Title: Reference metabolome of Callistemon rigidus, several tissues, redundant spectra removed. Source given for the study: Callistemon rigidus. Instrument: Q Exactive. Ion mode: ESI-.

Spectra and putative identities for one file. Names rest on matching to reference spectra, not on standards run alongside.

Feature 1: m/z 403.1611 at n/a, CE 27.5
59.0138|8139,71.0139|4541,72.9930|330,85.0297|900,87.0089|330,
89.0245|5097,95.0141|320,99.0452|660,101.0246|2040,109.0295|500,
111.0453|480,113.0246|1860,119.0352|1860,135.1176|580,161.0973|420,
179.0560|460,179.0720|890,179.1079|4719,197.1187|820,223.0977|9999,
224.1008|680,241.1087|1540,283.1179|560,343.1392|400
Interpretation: Level 3: related to the [M-H]- ion of Hydroxytyrosol 1-O-glucoside, OCC1OC(OCCc2ccc(O)c(O)c2)C(O)C(O)C1O, with +C4H8O2 (+88.0524 Da). Likely C18H28O10, observed as [M-H]-. The formula is firmer than the structure.
Peak formulas, by exact mass: 241.1087 = C12H17O5- (C6H10O5 lost); 223.0977 = C12H15O4- (C6H12O6 lost); 179.0560 = C6H11O6-; 119.0352 = C4H7O4-; 113.0246 = C5H5O3-; 101.0246 = C4H5O3-; 95.0141 = C5H3O2-; 89.0245 = C3H5O3-; 87.0089 = C3H3O3-; 85.0297 = C4H5O2-; 72.9930 = C2HO3-; 71.0139 = C3H3O2-; 59.0138 = C2H3O2-

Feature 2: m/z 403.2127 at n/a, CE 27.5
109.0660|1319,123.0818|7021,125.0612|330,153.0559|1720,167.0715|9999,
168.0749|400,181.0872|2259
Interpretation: Ion C23H31O6-, likely [M-H]- of C23H32O6; structure open. Confidence 0.99.
Peak formulas, by exact mass: 181.0872 = C10H13O3-; 167.0715 = C9H11O3-; 153.0559 = C8H9O3-; 123.0818 = C8H11O-; 109.0660 = C7H9O-

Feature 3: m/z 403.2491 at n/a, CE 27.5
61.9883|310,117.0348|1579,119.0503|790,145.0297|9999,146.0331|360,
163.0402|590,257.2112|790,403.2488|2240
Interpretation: Ion C24H35O5-, likely [M-H]- of C24H36O5; structure open. Likely class: Cinnamic acids and derivatives. Confidence 0.99.
Candidates for C24H36O5 [M-H]-, with the chance of each: 0.16 O=C(O)CCCCCCCCCCCCCCOC(=O)C=Cc1ccc(O)cc1 (in silico); 0.84 not listed
Peak formulas, by exact mass: 403.2488 = C24H35O5- (precursor); 163.0402 = C9H7O3-; 145.0297 = C9H5O2-; 119.0503 = C8H7O-; 117.0348 = C8H5O-

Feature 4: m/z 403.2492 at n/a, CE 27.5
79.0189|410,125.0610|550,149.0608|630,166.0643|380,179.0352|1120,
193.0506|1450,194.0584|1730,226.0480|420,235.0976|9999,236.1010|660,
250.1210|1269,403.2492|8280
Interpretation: Ion C24H35O5-, likely [M-H]- of C24H36O5; structure open. Confidence 0.98.
Peak formulas, by exact mass: 403.2492 = C24H35O5- (precursor); 250.1210 = C14H18O4-•; 235.0976 = C13H15O4- (C11H20O lost); 194.0584 = C10H10O4-•; 193.0506 = C10H9O4-; 179.0352 = C9H7O4-; 149.0608 = C9H9O2-; 125.0610 = C7H9O2-; 79.0189 = C5H3O-

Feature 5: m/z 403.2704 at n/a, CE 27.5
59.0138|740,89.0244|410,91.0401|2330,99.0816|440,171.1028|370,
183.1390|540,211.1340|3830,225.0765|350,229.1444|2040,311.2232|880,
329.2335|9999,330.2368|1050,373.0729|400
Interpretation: Ion formula C21H39O7-; adduct and structure open. Likely class: Fatty Acyls. Confidence 1.00.
Peak formulas, by exact mass: 329.2335 = C18H33O5- (C3H6O2 lost); 311.2232 = C18H31O4- (C3H8O3 lost); 229.1444 = C12H21O4- (C9H18O3 lost); 211.1340 = C12H19O3- (C9H20O4 lost); 183.1390 = C11H19O2-; 99.0816 = C6H11O-; 91.0401 = C3H7O3-; 89.0244 = C3H5O3-; 59.0138 = C2H3O2-

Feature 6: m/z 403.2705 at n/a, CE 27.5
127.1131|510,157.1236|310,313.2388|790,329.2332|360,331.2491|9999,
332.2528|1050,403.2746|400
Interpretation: The ion is best explained as C21H39O7-.
Peak formulas, by exact mass: 403.2746 = C21H39O7- (precursor); 331.2491 = C18H35O5- (C3H4O2 lost); 313.2388 = C18H33O4- (C3H6O3 lost); 127.1131 = C8H15O-

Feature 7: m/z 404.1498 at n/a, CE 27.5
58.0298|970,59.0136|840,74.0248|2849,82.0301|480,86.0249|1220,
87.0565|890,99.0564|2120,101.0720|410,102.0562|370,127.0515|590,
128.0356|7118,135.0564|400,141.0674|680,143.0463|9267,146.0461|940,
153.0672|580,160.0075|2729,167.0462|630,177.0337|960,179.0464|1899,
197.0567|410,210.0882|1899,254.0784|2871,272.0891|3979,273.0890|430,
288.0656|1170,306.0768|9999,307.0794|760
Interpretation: Ion C16H26N3O7S-, likely [M-H]- of C16H27N3O7S; structure open. Likely class: Carboxylic acids and derivatives. Confidence 0.98.
Candidates for C16H27N3O7S [M-H]-, with the chance of each: 0.20 CCCC(CC=O)SCC(NC(=O)CCC(N)C(=O)O)C(=O)NCC(=O)O; 0.80 not listed
Peak formulas, by exact mass: 306.0768 = C10H16N3O6S- (C6H10O lost); 288.0656 = C10H14N3O5S- (C6H12O2 lost); 273.0890 = C14H13N2O4- (C2H13NO3S lost); 272.0891 = C10H14N3O6- (C6H12OS lost); 254.0784 = C10H12N3O5- (C6H14O2S lost); 210.0882 = C9H12N3O3- (C7H14O4S lost); 197.0567 = C8H9N2O4-; 179.0464 = C8H7N2O3-; 177.0337 = C5H9N2O3S-; 167.0462 = C7H7N2O3-; 160.0075 = C5H6NO3S-; 153.0672 = C7H9N2O2-; 146.0461 = C5H8NO4-; 143.0463 = C5H7N2O3-; 141.0674 = C6H9N2O2-; 135.0564 = C7H7N2O-; 128.0356 = C5H6NO3-; 127.0515 = C5H7N2O2-; 101.0720 = C4H9N2O-; 99.0564 = C4H7N2O-; 87.0565 = C3H7N2O-; 86.0249 = C3H4NO2-; 82.0301 = C4H4NO-; 74.0248 = C2H4NO2-; 59.0136 = C2H3O2-; 58.0298 = C2H4NO-

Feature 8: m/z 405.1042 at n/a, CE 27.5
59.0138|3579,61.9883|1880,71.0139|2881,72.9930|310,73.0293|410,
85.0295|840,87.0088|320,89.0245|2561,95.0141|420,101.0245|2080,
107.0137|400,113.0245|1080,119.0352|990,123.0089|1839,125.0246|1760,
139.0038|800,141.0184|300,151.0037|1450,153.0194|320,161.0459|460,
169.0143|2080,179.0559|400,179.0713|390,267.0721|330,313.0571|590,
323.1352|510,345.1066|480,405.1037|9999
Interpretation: Ion formula C16H21O12-; adduct and structure open. Confidence 1.00.
Peak formulas, by exact mass: 405.1037 = C16H21O12- (precursor); 313.0571 = C13H13O9- (C3H8O3 lost); 267.0721 = C9H15O9- (C7H6O3 lost); 179.0713 = C10H11O3-; 179.0559 = C6H11O6-; 169.0143 = C7H5O5-; 161.0459 = C6H9O5-; 153.0194 = C7H5O4-; 125.0246 = C6H5O3-; 119.0352 = C4H7O4-; 113.0245 = C5H5O3-; 101.0245 = C4H5O3-; 95.0141 = C5H3O2-; 89.0245 = C3H5O3-; 87.0088 = C3H3O3-; 85.0295 = C4H5O2-; 73.0293 = C3H5O2-; 72.9930 = C2HO3-; 71.0139 = C3H3O2-; 59.0138 = C2H3O2-

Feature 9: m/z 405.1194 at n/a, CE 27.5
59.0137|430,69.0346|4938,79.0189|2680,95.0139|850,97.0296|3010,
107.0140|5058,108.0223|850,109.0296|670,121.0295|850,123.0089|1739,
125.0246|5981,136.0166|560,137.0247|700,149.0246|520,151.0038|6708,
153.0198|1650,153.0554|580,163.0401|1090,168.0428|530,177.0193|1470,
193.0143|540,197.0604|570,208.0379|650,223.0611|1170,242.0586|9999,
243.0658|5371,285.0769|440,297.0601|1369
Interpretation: Tentative: trichocarpin (C20H22O9, [M-H]-), C(O)C1OC(Oc2ccc(O)cc2C(=O)OCc2ccccc2)C(O)C(O)C1O, or a close isomer. Compound class: Organic oxygen compounds / Organooxygen compounds.
Peak formulas, by exact mass: 285.0769 = C16H13O5- (C4H8O4 lost); 243.0658 = C14H11O4- (C6H10O5 lost); 242.0586 = C14H10O4-•; 177.0193 = C9H5O4-; 163.0401 = C9H7O3-; 153.0198 = C7H5O4-; 79.0189 = C5H3O-

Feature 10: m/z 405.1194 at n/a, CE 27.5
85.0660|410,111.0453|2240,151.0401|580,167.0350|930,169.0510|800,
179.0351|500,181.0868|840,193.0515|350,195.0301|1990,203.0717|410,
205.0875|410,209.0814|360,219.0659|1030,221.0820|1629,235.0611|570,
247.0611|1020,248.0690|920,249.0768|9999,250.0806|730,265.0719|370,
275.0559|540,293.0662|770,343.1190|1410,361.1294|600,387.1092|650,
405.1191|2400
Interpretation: Ion C20H21O9-, likely [M-H]- of C20H22O9; structure open. Confidence 0.99.
Peak formulas, by exact mass: 405.1191 = C20H21O9- (precursor); 387.1092 = C20H19O8- (H2O lost); 361.1294 = C19H21O7- (CO2 lost); 343.1190 = C19H19O6- (CH2O3 lost); 293.0662 = C14H13O7- (C6H8O2 lost); 275.0559 = C14H11O6- (C6H10O3 lost); 249.0768 = C13H13O5- (C7H8O4 lost); 247.0611 = C13H11O5- (C7H10O4 lost); 235.0611 = C12H11O5- (C8H10O4 lost); 221.0820 = C12H13O4- (C8H8O5 lost); 219.0659 = C12H11O4- (C8H10O5 lost); 205.0875 = C12H13O3-; 203.0717 = C12H11O3-; 195.0301 = C9H7O5-; 181.0868 = C10H13O3-; 179.0351 = C9H7O4-; 169.0510 = C8H9O4-; 167.0350 = C8H7O4-; 151.0401 = C8H7O3-; 111.0453 = C6H7O2-; 85.0660 = C5H9O-

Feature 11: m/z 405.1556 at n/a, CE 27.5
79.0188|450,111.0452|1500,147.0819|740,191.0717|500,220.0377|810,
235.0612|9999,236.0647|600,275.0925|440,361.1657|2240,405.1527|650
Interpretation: Ion formula probably C21H25O8-. Confidence 0.84.
Peak formulas, by exact mass: 405.1527 = C21H25O8- (precursor); 361.1657 = C20H25O6- (CO2 lost); 275.0925 = C15H15O5- (C6H10O3 lost); 235.0612 = C12H11O5- (C9H14O3 lost); 191.0717 = C11H11O3-; 147.0819 = C10H11O-; 111.0452 = C6H7O2-; 79.0188 = C5H3O-

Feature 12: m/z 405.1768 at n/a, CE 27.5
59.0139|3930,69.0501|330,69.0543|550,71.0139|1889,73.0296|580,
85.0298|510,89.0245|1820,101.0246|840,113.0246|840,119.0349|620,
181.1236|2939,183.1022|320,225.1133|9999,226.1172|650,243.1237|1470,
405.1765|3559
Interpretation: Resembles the [M-H]- spectrum of 12:4+3O fatty acyl hexoside (O=C(O)CC1CCC(=O)C1CC=CCCOC1OC(CO)C(O)C(O)C1O, m/z 387.1661); the precursor differs by +H2O. Ion formula C18H29O10-. Treat the relationship as a lead only.
Peak formulas, by exact mass: 405.1765 = C18H29O10- (precursor); 225.1133 = C12H17O4- (C6H12O6 lost); 181.1236 = C11H17O2-; 119.0349 = C4H7O4-; 113.0246 = C5H5O3-; 101.0246 = C4H5O3-; 89.0245 = C3H5O3-; 85.0298 = C4H5O2-; 73.0296 = C3H5O2-; 71.0139 = C3H3O2-; 59.0139 = C2H3O2-

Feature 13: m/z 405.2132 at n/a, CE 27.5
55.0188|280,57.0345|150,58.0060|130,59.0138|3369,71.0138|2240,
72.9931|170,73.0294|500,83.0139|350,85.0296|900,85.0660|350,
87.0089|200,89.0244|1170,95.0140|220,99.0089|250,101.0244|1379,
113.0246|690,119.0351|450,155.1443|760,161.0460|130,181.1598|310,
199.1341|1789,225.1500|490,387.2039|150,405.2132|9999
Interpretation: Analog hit: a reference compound | CC(CCC1C(C(=O)O)=CC(=O)CC1(C)C)OC1OC(CO)C(O)C(O)C1O | [M-H]- | delta +4.0313 | +H4. Likely C19H34O9, observed as [M-H]-. Likely change: four more hydrogens. The scaffold is a hypothesis.
Peak formulas, by exact mass: 405.2132 = C19H33O9- (precursor); 225.1500 = C13H21O3- (C6H12O6 lost); 181.1598 = C12H21O-; 119.0351 = C4H7O4-; 113.0246 = C5H5O3-; 101.0244 = C4H5O3-; 99.0089 = C4H3O3-; 95.0140 = C5H3O2-; 89.0244 = C3H5O3-; 87.0089 = C3H3O3-; 85.0296 = C4H5O2-; 83.0139 = C4H3O2-; 73.0294 = C3H5O2-; 72.9931 = C2HO3-; 71.0138 = C3H3O2-; 59.0138 = C2H3O2-; 57.0345 = C3H5O-; 55.0188 = C3H3O-

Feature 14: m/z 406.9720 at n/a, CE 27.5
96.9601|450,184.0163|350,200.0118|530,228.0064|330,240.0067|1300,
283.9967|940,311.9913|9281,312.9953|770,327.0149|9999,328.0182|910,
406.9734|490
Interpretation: Ion C16H7O11S-, likely [M-H]- of C16H8O11S; structure open. Confidence 0.99.
Candidates for C16H8O11S [M-H]-, with the chance of each: 0.09 COc1c(OS(=O)(=O)O)cc2c(=O)oc3c4c(cc5c(=O)oc1c2c35)OCO4 (in silico); 0.03 COc1cc2c(=O)oc3c4c(cc5c(=O)oc(c1OS(=O)(=O)O)c2c35)OCO4 (in silico); 0.88 not listed

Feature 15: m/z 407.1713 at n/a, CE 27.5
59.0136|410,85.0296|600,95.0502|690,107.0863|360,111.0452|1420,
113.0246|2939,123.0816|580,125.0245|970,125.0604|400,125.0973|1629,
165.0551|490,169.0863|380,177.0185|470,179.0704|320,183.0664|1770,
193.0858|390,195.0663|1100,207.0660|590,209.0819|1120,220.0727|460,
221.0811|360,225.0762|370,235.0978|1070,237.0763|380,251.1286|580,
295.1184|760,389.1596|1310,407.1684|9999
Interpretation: Unassigned.

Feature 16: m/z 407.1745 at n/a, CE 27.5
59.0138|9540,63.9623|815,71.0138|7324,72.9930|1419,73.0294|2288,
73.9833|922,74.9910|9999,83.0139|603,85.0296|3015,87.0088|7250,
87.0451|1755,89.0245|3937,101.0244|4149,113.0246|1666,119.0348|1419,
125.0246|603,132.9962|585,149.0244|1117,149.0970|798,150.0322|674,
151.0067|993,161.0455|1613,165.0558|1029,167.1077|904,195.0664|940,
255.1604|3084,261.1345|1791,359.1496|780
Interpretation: Not annotated.

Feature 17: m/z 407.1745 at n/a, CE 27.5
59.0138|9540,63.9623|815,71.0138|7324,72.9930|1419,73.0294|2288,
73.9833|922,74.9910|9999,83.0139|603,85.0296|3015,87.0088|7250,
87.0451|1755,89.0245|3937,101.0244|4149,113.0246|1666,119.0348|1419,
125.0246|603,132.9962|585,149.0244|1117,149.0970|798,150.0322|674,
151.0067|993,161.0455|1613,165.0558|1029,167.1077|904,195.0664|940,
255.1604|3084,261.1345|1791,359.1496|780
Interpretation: Unassigned.

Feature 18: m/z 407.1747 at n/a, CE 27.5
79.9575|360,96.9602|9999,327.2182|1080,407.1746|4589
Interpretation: Ion formula C18H31O8S-; adduct and structure open. Confidence 0.99.
Peak formulas, by exact mass: 407.1746 = C18H31O8S- (precursor); 327.2182 = C18H31O5- (SO3 lost); 96.9602 = HO4S-

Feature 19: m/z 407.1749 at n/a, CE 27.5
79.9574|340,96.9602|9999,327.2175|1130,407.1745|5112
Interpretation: Ion formula C18H31O8S-; adduct and structure open. Confidence 0.99.
Peak formulas, by exact mass: 407.1745 = C18H31O8S- (precursor); 327.2175 = C18H31O5- (SO3 lost); 96.9602 = HO4S-

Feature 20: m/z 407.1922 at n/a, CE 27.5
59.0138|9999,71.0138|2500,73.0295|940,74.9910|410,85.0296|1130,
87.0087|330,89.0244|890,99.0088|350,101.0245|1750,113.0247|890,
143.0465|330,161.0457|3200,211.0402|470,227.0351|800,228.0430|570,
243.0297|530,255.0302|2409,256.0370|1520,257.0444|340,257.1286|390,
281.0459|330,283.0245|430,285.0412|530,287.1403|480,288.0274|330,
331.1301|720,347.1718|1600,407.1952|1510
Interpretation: Ion formula C18H31O10-; adduct and structure open. Confidence 1.00.
Peak formulas, by exact mass: 407.1952 = C18H31O10- (precursor); 347.1718 = C16H27O8- (C2H4O2 lost); 211.0402 = C13H7O3- (C5H24O7 lost); 161.0457 = C6H9O5-; 113.0247 = C5H5O3-; 101.0245 = C4H5O3-; 89.0244 = C3H5O3-; 85.0296 = C4H5O2-; 73.0295 = C3H5O2-; 71.0138 = C3H3O2-; 59.0138 = C2H3O2-

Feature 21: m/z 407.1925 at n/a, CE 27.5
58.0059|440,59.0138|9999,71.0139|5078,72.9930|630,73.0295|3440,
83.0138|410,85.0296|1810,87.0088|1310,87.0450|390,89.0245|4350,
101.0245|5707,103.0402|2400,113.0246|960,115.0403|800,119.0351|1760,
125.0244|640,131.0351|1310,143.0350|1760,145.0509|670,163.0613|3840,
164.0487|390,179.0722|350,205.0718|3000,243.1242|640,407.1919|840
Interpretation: Ion formula C18H31O10-; adduct and structure open. Confidence 1.00.
Peak formulas, by exact mass: 407.1919 = C18H31O10- (precursor); 243.1242 = C12H19O5- (C6H12O5 lost); 205.0718 = C8H13O6-; 163.0613 = C6H11O5-; 145.0509 = C6H9O4-; 143.0350 = C6H7O4-; 131.0351 = C5H7O4-; 125.0244 = C6H5O3-; 119.0351 = C4H7O4-; 115.0403 = C5H7O3-; 113.0246 = C5H5O3-; 103.0402 = C4H7O3-; 101.0245 = C4H5O3-; 89.0245 = C3H5O3-; 87.0088 = C3H3O3-; 85.0296 = C4H5O2-; 83.0138 = C4H3O2-; 73.0295 = C3H5O2-; 72.9930 = C2HO3-; 71.0139 = C3H3O2-; 59.0138 = C2H3O2-

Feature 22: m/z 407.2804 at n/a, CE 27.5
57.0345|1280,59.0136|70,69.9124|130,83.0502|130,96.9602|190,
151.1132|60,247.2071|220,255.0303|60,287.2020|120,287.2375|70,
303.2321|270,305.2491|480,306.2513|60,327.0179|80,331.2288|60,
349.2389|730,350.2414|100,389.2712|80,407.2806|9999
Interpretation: Ion formula C24H39O5-; adduct and structure open. Confidence 1.00.
Peak formulas, by exact mass: 407.2806 = C24H39O5- (precursor); 389.2712 = C24H37O4- (H2O lost); 349.2389 = C21H33O4- (C3H6O lost); 331.2288 = C21H31O3- (C3H8O2 lost); 305.2491 = C20H33O2- (C4H6O3 lost); 287.2375 = C20H31O- (C4H8O4 lost); 287.2020 = C19H27O2- (C5H12O3 lost); 247.2071 = C17H27O- (C7H12O4 lost); 151.1132 = C10H15O-; 83.0502 = C5H7O-; 59.0136 = C2H3O2-; 57.0345 = C3H5O-
